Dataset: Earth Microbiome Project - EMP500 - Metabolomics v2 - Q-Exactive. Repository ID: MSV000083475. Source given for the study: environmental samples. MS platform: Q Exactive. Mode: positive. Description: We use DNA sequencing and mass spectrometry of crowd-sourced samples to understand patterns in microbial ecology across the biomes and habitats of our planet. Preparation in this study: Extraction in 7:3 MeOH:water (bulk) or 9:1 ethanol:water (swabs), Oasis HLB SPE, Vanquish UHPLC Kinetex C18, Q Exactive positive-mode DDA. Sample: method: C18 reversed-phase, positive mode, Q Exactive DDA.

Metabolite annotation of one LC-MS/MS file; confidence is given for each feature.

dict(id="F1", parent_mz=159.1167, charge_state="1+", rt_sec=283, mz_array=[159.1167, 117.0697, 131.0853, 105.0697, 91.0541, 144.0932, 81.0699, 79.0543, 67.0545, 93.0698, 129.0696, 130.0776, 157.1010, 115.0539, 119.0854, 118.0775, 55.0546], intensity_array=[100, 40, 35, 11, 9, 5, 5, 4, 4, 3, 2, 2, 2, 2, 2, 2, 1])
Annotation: Composition C12H15+; not identified further.
Peak assignments: 67.0545 C5H7+ loss of C7H8; 79.0543 C6H7+ loss of C6H8; 81.0699 C6H9+ loss of C6H6; 91.0541 C7H7+ loss of C5H8; 93.0698 C7H9+ loss of C5H6; 105.0697 C8H9+ loss of C4H6; 117.0697 C9H9+ loss of C3H6; 129.0696 C10H9+ loss of C2H6; 131.0853 C10H11+ loss of C2H4; 144.0932 C11H12+•; 159.1167 C12H15+ (precursor)

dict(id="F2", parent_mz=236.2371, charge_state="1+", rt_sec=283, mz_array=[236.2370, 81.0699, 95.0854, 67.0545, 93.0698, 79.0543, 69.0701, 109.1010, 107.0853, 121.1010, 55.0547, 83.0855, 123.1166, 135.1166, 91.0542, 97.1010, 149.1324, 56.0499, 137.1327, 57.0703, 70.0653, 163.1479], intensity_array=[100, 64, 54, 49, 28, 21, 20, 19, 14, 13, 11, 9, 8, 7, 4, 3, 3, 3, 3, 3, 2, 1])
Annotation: Composition C16H30N+; not identified further.
Peak assignments: 55.0547 C4H7+; 56.0499 C3H6N+; 67.0545 C5H7+; 69.0701 C5H9+; 79.0543 C6H7+; 81.0699 C6H9+; 83.0855 C6H11+; 91.0542 C7H7+; 93.0698 C7H9+; 95.0854 C7H11+; 97.1010 C7H13+; 107.0853 C8H11+; 109.1010 C8H13+; 123.1166 C9H15+; 135.1166 C10H15+; 149.1324 C11H17+ loss of C5H13N; 236.2370 C16H30N+ (precursor)

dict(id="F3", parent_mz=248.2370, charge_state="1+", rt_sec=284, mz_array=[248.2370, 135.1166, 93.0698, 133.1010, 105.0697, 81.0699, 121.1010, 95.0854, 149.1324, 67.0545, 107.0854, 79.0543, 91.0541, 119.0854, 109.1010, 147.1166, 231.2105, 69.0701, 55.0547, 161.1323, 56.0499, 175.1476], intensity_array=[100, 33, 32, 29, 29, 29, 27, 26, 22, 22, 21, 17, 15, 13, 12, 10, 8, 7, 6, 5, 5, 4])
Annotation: Composition C17H30N+; not identified further.
Peak assignments: 55.0547 C4H7+; 56.0499 C3H6N+; 67.0545 C5H7+; 69.0701 C5H9+; 79.0543 C6H7+; 81.0699 C6H9+; 91.0541 C7H7+; 93.0698 C7H9+; 95.0854 C7H11+; 105.0697 C8H9+; 107.0854 C8H11+; 109.1010 C8H13+; 119.0854 C9H11+; 133.1010 C10H13+; 135.1166 C10H15+; 147.1166 C11H15+; 149.1324 C11H17+ loss of C6H13N; 161.1323 C12H17+ loss of C5H13N; 175.1476 C13H19+ loss of C4H11N; 231.2105 C17H27+ loss of NH3; 248.2370 C17H30N+ (precursor)

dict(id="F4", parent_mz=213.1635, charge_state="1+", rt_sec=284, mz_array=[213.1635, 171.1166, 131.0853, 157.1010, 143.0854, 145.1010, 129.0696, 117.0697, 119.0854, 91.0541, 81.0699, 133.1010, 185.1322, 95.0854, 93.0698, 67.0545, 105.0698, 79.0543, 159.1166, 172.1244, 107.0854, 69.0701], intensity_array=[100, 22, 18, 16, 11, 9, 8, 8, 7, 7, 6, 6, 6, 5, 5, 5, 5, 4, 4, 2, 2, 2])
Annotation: Composition C16H21+; not identified further.
Peak assignments: 67.0545 C5H7+; 69.0701 C5H9+; 79.0543 C6H7+; 81.0699 C6H9+; 91.0541 C7H7+; 93.0698 C7H9+; 95.0854 C7H11+; 105.0698 C8H9+; 107.0854 C8H11+; 117.0697 C9H9+ loss of C7H12; 119.0854 C9H11+ loss of C7H10; 129.0696 C10H9+ loss of C6H12; 131.0853 C10H11+ loss of C6H10; 133.1010 C10H13+ loss of C6H8; 143.0854 C11H11+ loss of C5H10; 145.1010 C11H13+ loss of C5H8; 157.1010 C12H13+ loss of C4H8; 159.1166 C12H15+ loss of C4H6; 171.1166 C13H15+ loss of C3H6; 172.1244 C13H16+•; 185.1322 C14H17+ loss of C2H4; 213.1635 C16H21+ (precursor)

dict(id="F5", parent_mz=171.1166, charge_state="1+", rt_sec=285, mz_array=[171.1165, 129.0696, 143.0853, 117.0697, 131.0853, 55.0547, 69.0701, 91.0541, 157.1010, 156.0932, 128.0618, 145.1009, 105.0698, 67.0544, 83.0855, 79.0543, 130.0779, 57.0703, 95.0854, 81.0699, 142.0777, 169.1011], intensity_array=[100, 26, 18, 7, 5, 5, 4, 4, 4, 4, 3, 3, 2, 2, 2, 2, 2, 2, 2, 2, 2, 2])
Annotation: Composition C13H15+; not identified further.
Peak assignments: 55.0547 C4H7+; 57.0703 C4H9+; 67.0544 C5H7+; 69.0701 C5H9+; 79.0543 C6H7+ loss of C7H8; 81.0699 C6H9+ loss of C7H6; 83.0855 C6H11+ loss of C7H4; 91.0541 C7H7+ loss of C6H8; 95.0854 C7H11+ loss of C6H4; 105.0698 C8H9+ loss of C5H6; 117.0697 C9H9+ loss of C4H6; 128.0618 C10H8+•; 129.0696 C10H9+ loss of C3H6; 131.0853 C10H11+ loss of C3H4; 143.0853 C11H11+ loss of C2H4; 145.1009 C11H13+ loss of C2H2; 156.0932 C12H12+•; 157.1010 C12H13+ loss of CH2; 171.1165 C13H15+ (precursor)

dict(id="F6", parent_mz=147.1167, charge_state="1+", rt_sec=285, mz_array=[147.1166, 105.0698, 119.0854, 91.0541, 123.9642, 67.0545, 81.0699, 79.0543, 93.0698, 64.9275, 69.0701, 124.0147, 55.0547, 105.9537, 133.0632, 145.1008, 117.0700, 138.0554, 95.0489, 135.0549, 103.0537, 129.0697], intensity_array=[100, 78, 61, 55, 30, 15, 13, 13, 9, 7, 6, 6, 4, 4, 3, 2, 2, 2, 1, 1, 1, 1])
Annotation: Composition C11H15+; not identified further.
Peak assignments: 55.0547 C4H7+ loss of C7H8; 67.0545 C5H7+ loss of C6H8; 69.0701 C5H9+ loss of C6H6; 79.0543 C6H7+ loss of C5H8; 81.0699 C6H9+ loss of C5H6; 91.0541 C7H7+ loss of C4H8; 93.0698 C7H9+ loss of C4H6; 105.0698 C8H9+ loss of C3H6; 119.0854 C9H11+ loss of C2H4; 147.1166 C11H15+ (precursor)

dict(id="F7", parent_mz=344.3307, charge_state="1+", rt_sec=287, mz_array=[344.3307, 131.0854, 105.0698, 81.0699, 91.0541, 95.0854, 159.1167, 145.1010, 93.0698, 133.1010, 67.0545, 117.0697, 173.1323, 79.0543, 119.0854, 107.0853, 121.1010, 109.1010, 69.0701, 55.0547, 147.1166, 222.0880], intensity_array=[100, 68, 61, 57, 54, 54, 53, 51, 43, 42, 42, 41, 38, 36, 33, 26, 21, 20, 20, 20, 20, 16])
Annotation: Composition C24H42N+; not identified further.
Peak assignments: 55.0547 C4H7+; 67.0545 C5H7+; 69.0701 C5H9+; 79.0543 C6H7+; 81.0699 C6H9+; 91.0541 C7H7+; 93.0698 C7H9+; 95.0854 C7H11+; 105.0698 C8H9+; 107.0853 C8H11+; 109.1010 C8H13+; 117.0697 C9H9+; 119.0854 C9H11+; 131.0854 C10H11+; 133.1010 C10H13+; 145.1010 C11H13+; 147.1166 C11H15+; 159.1167 C12H15+; 173.1323 C13H17+; 344.3307 C24H42N+ (precursor)

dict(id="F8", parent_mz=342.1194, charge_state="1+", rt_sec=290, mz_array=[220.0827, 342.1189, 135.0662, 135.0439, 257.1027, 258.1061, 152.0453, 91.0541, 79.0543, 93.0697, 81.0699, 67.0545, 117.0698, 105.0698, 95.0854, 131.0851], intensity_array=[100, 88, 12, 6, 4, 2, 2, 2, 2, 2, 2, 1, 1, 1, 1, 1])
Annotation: Likely formula C16H15N5O4 ([M+H]+, ion C16H16N5O4+).
Peak assignments: 135.0439 C8H7O2+; 135.0662 C6H7N4+; 220.0827 C9H10N5O2+; 342.1189 C16H16N5O4+ (precursor)
Chance of each structure for C16H15N5O4 [M+H]+: clathridine A, CN1C(=O)N=C(Nc2nc(Cc3ccc4c(c3)OCO4)cn2C)C1=O: 0.45; CNC1=NC(=Nc2nc(Cc3ccc4c(c3)OCO4)cn2C)C(=O)O1: 0.20; not listed: 0.35

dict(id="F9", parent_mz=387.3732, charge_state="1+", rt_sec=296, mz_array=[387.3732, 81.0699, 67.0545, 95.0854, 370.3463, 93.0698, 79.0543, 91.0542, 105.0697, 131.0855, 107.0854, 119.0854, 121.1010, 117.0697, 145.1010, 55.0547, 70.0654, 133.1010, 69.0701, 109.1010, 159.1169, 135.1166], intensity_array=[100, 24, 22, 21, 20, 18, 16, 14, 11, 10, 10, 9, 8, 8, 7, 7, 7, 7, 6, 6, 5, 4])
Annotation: Likely formula C26H46N2 ([M+H]+, ion C26H47N2+).
Peak assignments: 55.0547 C4H7+; 67.0545 C5H7+; 69.0701 C5H9+; 70.0654 C4H8N+; 79.0543 C6H7+; 81.0699 C6H9+; 91.0542 C7H7+; 93.0698 C7H9+; 95.0854 C7H11+; 105.0697 C8H9+; 107.0854 C8H11+; 109.1010 C8H13+; 117.0697 C9H9+; 119.0854 C9H11+; 131.0855 C10H11+; 133.1010 C10H13+; 135.1166 C10H15+; 145.1010 C11H13+; 159.1169 C12H15+; 370.3463 C26H44N+ loss of NH3; 387.3732 C26H47N2+ (precursor)
Chance of each structure for C26H46N2 [M+H]+: NCCCCC=CCC=CCC=CCC=CCC=CCCCCCCCCN (in silico): 0.13; not listed: 0.87

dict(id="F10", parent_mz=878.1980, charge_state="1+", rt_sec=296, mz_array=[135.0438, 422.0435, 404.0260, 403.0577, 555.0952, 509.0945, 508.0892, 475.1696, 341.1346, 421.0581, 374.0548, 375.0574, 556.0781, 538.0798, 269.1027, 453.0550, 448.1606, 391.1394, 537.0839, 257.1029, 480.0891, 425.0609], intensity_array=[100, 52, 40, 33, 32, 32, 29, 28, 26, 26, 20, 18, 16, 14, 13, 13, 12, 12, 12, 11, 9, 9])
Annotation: Unknown.

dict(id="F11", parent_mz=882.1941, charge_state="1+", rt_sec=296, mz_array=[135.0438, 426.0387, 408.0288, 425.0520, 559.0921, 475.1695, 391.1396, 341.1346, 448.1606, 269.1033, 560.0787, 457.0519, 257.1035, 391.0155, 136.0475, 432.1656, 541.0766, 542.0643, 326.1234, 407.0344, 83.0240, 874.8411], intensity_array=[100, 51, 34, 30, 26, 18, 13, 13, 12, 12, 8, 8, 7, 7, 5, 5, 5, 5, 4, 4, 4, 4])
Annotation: No confident match or formula.

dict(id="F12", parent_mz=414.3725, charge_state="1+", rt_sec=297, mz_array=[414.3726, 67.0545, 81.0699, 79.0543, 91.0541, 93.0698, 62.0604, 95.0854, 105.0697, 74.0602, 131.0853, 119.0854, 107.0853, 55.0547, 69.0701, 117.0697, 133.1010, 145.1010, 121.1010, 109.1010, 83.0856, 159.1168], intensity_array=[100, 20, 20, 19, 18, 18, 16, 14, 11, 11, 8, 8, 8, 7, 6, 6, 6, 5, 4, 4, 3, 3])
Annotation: Composition C28H48NO+; not identified further.
Peak assignments: 55.0547 C4H7+; 62.0604 C2H8NO+; 67.0545 C5H7+; 69.0701 C5H9+; 74.0602 C3H8NO+; 79.0543 C6H7+; 81.0699 C6H9+; 83.0856 C6H11+; 91.0541 C7H7+; 93.0698 C7H9+; 95.0854 C7H11+; 105.0697 C8H9+; 107.0853 C8H11+; 109.1010 C8H13+; 117.0697 C9H9+; 119.0854 C9H11+; 131.0853 C10H11+; 133.1010 C10H13+; 145.1010 C11H13+; 159.1168 C12H15+; 414.3726 C28H48NO+ (precursor)

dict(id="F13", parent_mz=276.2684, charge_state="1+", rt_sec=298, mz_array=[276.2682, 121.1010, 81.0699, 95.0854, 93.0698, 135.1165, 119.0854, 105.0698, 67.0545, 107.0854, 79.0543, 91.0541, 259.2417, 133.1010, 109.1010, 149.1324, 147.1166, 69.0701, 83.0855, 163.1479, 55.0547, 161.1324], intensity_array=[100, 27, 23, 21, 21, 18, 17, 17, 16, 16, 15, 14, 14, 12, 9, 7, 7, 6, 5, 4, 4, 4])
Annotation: Composition C19H34N+; not identified further.
Peak assignments: 55.0547 C4H7+; 67.0545 C5H7+; 69.0701 C5H9+; 79.0543 C6H7+; 81.0699 C6H9+; 83.0855 C6H11+; 91.0541 C7H7+; 93.0698 C7H9+; 95.0854 C7H11+; 105.0698 C8H9+; 107.0854 C8H11+; 109.1010 C8H13+; 119.0854 C9H11+; 133.1010 C10H13+; 135.1165 C10H15+; 147.1166 C11H15+; 149.1324 C11H17+; 161.1324 C12H17+; 163.1479 C12H19+; 259.2417 C19H31+ loss of NH3; 276.2682 C19H34N+ (precursor)

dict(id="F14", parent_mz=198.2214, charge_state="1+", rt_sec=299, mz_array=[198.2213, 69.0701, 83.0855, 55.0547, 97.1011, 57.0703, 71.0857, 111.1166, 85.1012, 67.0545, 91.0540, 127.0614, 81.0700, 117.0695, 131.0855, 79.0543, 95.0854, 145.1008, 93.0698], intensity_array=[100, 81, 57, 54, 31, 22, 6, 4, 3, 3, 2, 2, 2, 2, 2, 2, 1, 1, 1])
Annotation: Composition C13H28N+; not identified further.
Peak assignments: 55.0547 C4H7+; 57.0703 C4H9+; 69.0701 C5H9+; 71.0857 C5H11+; 83.0855 C6H11+; 97.1011 C7H13+; 111.1166 C8H15+ loss of C5H13N; 198.2213 C13H28N+ (precursor)

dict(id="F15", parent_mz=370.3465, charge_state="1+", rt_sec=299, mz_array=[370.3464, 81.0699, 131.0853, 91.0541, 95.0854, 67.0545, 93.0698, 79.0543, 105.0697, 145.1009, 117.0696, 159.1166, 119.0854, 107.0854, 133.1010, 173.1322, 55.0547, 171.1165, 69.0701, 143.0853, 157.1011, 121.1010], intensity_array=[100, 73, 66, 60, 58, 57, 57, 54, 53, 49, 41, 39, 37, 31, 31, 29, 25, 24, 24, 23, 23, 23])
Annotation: Ion formula probably C26H44N+. This ion alone may not settle the call.
Peak assignments: 55.0547 C4H7+; 67.0545 C5H7+; 69.0701 C5H9+; 79.0543 C6H7+; 81.0699 C6H9+; 91.0541 C7H7+; 93.0698 C7H9+; 95.0854 C7H11+; 105.0697 C8H9+; 107.0854 C8H11+; 117.0696 C9H9+; 119.0854 C9H11+; 131.0853 C10H11+; 133.1010 C10H13+; 143.0853 C11H11+; 145.1009 C11H13+; 157.1011 C12H13+; 159.1166 C12H15+; 171.1165 C13H15+; 173.1322 C13H17+; 370.3464 C26H44N+ (precursor)

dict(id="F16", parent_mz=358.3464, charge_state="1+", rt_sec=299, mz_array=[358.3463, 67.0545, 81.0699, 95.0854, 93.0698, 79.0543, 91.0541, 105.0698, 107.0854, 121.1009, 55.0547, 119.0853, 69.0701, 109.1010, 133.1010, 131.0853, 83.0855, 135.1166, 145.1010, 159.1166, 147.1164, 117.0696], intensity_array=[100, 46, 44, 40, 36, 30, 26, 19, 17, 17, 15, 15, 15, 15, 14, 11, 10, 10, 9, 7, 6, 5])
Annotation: Ion formula probably C25H44N+.
Peak assignments: 55.0547 C4H7+; 67.0545 C5H7+; 69.0701 C5H9+; 79.0543 C6H7+; 81.0699 C6H9+; 83.0855 C6H11+; 91.0541 C7H7+; 93.0698 C7H9+; 95.0854 C7H11+; 105.0698 C8H9+; 107.0854 C8H11+; 109.1010 C8H13+; 117.0696 C9H9+; 119.0853 C9H11+; 131.0853 C10H11+; 133.1010 C10H13+; 135.1166 C10H15+; 145.1010 C11H13+; 147.1164 C11H15+; 159.1166 C12H15+; 358.3463 C25H44N+ (precursor)

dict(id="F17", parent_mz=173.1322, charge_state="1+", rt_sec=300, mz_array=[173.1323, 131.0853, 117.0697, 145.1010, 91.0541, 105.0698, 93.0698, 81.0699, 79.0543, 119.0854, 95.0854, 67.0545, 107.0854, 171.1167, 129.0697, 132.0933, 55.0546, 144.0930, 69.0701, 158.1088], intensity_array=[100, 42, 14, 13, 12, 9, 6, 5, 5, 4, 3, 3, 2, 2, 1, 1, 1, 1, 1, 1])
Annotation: Composition C13H17+; not identified further.
Peak assignments: 67.0545 C5H7+; 79.0543 C6H7+ loss of C7H10; 81.0699 C6H9+ loss of C7H8; 91.0541 C7H7+ loss of C6H10; 93.0698 C7H9+ loss of C6H8; 95.0854 C7H11+ loss of C6H6; 105.0698 C8H9+ loss of C5H8; 107.0854 C8H11+ loss of C5H6; 117.0697 C9H9+ loss of C4H8; 119.0854 C9H11+ loss of C4H6; 131.0853 C10H11+ loss of C3H6; 145.1010 C11H13+ loss of C2H4; 173.1323 C13H17+ (precursor)

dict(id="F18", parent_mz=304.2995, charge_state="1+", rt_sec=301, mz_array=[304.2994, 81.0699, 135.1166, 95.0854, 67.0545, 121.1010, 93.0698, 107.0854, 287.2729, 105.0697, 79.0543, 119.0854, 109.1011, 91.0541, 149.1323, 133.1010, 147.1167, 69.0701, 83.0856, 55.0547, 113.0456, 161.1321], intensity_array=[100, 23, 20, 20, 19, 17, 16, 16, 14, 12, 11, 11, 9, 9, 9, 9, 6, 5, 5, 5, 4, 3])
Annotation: Composition C21H38N+; not identified further.
Peak assignments: 55.0547 C4H7+; 67.0545 C5H7+; 69.0701 C5H9+; 79.0543 C6H7+; 81.0699 C6H9+; 83.0856 C6H11+; 91.0541 C7H7+; 93.0698 C7H9+; 95.0854 C7H11+; 105.0697 C8H9+; 107.0854 C8H11+; 109.1011 C8H13+; 119.0854 C9H11+; 133.1010 C10H13+; 135.1166 C10H15+; 147.1167 C11H15+; 149.1323 C11H17+; 161.1321 C12H17+; 287.2729 C21H35+ loss of NH3; 304.2994 C21H38N+ (precursor)

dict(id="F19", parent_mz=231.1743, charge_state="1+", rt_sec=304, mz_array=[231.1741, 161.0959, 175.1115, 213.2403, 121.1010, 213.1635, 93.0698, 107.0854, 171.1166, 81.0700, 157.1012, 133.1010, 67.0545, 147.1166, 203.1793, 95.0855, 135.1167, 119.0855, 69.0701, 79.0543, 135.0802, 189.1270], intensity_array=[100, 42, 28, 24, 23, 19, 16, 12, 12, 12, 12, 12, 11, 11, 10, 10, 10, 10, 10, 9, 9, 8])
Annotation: Composition C16H23O+; not identified further.
Peak assignments: 67.0545 C5H7+; 69.0701 C5H9+; 79.0543 C6H7+; 81.0700 C6H9+; 93.0698 C7H9+; 95.0855 C7H11+; 107.0854 C8H11+; 119.0855 C9H11+; 133.1010 C10H13+ loss of C6H10O; 135.0802 C9H11O+ loss of C7H12; 135.1167 C10H15+ loss of C6H8O; 147.1166 C11H15+ loss of C5H8O; 157.1012 C12H13+ loss of C4H10O; 161.0959 C11H13O+ loss of C5H10; 171.1166 C13H15+ loss of C3H8O; 175.1115 C12H15O+ loss of C4H8; 189.1270 C13H17O+ loss of C3H6; 203.1793 C15H23+ loss of CO; 213.1635 C16H21+ loss of H2O; 231.1741 C16H23O+ (precursor)

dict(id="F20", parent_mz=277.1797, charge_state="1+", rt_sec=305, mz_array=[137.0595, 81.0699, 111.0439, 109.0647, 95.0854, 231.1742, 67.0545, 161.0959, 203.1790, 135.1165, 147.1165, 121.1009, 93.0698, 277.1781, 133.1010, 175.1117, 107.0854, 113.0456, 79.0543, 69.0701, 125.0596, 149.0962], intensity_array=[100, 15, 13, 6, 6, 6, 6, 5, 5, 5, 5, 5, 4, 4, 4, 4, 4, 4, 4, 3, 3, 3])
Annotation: Composition C17H25O3+; not identified further.
Peak assignments: 67.0545 C5H7+; 81.0699 C6H9+; 93.0698 C7H9+; 95.0854 C7H11+; 107.0854 C8H11+; 109.0647 C7H9O+; 111.0439 C6H7O2+; 133.1010 C10H13+; 135.1165 C10H15+; 137.0595 C8H9O2+; 147.1165 C11H15+; 161.0959 C11H13O+; 175.1117 C12H15O+; 203.1790 C15H23+ loss of C2H2O3; 231.1742 C16H23O+ loss of CH2O2; 277.1781 C17H25O3+ (precursor)

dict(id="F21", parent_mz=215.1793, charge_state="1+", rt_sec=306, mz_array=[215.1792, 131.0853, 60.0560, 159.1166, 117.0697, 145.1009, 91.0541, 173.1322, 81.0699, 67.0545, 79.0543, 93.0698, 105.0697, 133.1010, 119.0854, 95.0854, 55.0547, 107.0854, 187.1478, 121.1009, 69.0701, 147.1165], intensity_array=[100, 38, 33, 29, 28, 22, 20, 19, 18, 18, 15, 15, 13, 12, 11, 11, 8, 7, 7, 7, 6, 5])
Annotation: Composition C16H23+; not identified further.
Peak assignments: 55.0547 C4H7+; 67.0545 C5H7+; 69.0701 C5H9+; 79.0543 C6H7+; 81.0699 C6H9+; 91.0541 C7H7+; 93.0698 C7H9+; 95.0854 C7H11+; 105.0697 C8H9+; 107.0854 C8H11+; 117.0697 C9H9+ loss of C7H14; 119.0854 C9H11+ loss of C7H12; 131.0853 C10H11+ loss of C6H12; 133.1010 C10H13+ loss of C6H10; 145.1009 C11H13+ loss of C5H10; 147.1165 C11H15+ loss of C5H8; 159.1166 C12H15+ loss of C4H8; 173.1322 C13H17+ loss of C3H6; 187.1478 C14H19+ loss of C2H4; 215.1792 C16H23+ (precursor)

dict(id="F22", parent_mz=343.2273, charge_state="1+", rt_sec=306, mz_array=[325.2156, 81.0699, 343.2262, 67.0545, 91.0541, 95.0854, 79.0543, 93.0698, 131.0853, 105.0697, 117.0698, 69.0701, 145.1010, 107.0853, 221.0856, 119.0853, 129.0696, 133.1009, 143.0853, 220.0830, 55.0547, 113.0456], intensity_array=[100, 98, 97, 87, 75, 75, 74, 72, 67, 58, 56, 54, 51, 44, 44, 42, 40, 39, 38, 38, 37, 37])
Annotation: Composition C22H31O3+; not identified further.
Peak assignments: 55.0547 C4H7+; 67.0545 C5H7+; 69.0701 C5H9+; 79.0543 C6H7+; 81.0699 C6H9+; 91.0541 C7H7+; 93.0698 C7H9+; 95.0854 C7H11+; 105.0697 C8H9+; 107.0853 C8H11+; 117.0698 C9H9+; 119.0853 C9H11+; 129.0696 C10H9+; 131.0853 C10H11+; 133.1009 C10H13+; 143.0853 C11H11+; 145.1010 C11H13+; 325.2156 C22H29O2+ loss of H2O; 343.2262 C22H31O3+ (precursor)

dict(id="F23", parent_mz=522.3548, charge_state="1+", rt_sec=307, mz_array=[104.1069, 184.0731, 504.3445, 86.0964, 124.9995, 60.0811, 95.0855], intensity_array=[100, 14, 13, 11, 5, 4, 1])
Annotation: Composition C26H53NO7P+; not identified further. Class: Glycerophospholipids.
Peak assignments: 86.0964 C5H12N+; 104.1069 C5H14NO+; 124.9995 C2H6O4P+; 184.0731 C5H15NO4P+; 504.3445 C26H51NO6P+ loss of H2O

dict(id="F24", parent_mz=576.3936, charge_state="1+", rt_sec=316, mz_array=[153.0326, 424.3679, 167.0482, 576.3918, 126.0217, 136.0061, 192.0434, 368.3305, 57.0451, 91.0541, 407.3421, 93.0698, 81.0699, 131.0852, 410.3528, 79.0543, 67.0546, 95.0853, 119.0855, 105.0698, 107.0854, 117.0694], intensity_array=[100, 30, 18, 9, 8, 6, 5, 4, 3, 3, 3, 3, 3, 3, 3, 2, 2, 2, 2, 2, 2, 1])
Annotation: Unassigned.

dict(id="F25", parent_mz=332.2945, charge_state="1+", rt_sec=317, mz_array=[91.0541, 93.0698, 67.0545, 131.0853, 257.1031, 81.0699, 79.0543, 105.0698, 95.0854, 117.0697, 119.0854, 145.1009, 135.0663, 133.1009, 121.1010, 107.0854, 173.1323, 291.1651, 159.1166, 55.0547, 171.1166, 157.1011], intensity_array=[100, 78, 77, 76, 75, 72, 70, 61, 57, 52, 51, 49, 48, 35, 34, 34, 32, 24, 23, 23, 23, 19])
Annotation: Composition C22H38NO+; not identified further.
Peak assignments: 55.0547 C4H7+; 67.0545 C5H7+; 79.0543 C6H7+; 81.0699 C6H9+; 91.0541 C7H7+; 93.0698 C7H9+; 95.0854 C7H11+; 105.0698 C8H9+; 107.0854 C8H11+; 117.0697 C9H9+; 119.0854 C9H11+; 131.0853 C10H11+; 133.1009 C10H13+; 145.1009 C11H13+; 157.1011 C12H13+; 159.1166 C12H15+; 171.1166 C13H15+; 173.1323 C13H17+
